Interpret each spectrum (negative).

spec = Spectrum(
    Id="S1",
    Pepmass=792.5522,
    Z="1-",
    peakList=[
    (140.0109, 5, "C2H7NO4P-"),
    (196.0376, 4, "C5H11NO5P-"),
    (255.2328, 10, "C16H31O2-"),
    (269.2487, 17, "C17H33O2-"),
    (283.2643, 49, "C18H35O2-"),
    (285.2580, 8, "C21H33-"),
    (303.2330, 26, "C20H31O2-"),
    (305.2490, 11, "C20H33O2-"),
    (309.2796, 12, "C20H37O2-"),
    (329.2487, 100, "C22H33O2-"),
    (462.2982, 2),
    (480.3076, 8),
    (724.5267, 3),
    (732.5530, 10),
    (792.5563, 25, "C45H79NO8P- (precursor)")
]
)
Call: phosphatidylethanolamine; PE 18:0_22:5; C45H80NO8P; [M-H]-. tR 9.8 min. CE 25.

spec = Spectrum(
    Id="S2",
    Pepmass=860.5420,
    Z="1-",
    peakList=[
    (283.2642, 51, "C18H35O2-"),
    (285.2575, 10),
    (303.2325, 18, "C20H31O2-"),
    (309.2816, 7),
    (329.2134, 9),
    (329.2492, 100, "C22H33O2-"),
    (480.3050, 7),
    (501.4052, 5, "C27H59NaO4P-"),
    (567.2327, 5, "C26H41NaO10P-"),
    (611.9216, 6),
    (689.7420, 5),
    (792.5567, 44, "C45H79NO8P- loss of CHNaO2")
]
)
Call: Lipid PE 40:5 (C45H80NO8P, [M-H+HCOONa]-); chains and positions are not fixed. This ion alone may not settle the call. tR 9.9 min. CE 25.

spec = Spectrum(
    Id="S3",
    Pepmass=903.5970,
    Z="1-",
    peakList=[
    (152.9957, 11, "C3H6O5P-"),
    (167.0219, 8),
    (197.9952, 7),
    (223.0009, 11, "C6H8O7P-"),
    (230.2752, 8),
    (241.0107, 21),
    (283.2632, 33, "C18H35O2-"),
    (303.2322, 21, "C20H31O2-"),
    (304.2366, 17),
    (321.2800, 25, "C21H37O2-"),
    (419.2553, 9),
    (460.7706, 7),
    (581.3112, 11),
    (600.2153, 7),
    (767.5421, 15, "C40H80O11P-"),
    (903.5978, 100, "C48H88O13P- (precursor)")
]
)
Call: [M-H]- of PI 18:0_21:2, C48H89O13P (rule-based lipid annotation). Double-bond positions are not determined. tR 9.9 min. CE 25.

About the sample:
Organism: Homo sapiens
Instrument: Thermo Q Exactive Orbitrap
Study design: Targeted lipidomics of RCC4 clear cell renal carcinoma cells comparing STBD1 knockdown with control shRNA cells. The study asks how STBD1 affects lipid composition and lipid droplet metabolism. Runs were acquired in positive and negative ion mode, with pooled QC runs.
Genotype: STBD1 knockdown (shSTBD1)
Extract: methanol-chloroform lipid extraction
Medium: DMEM with 10% fetal bovine serum
Strain: RCC4
Material: renal cancer cells
Method: negative ion mode
Data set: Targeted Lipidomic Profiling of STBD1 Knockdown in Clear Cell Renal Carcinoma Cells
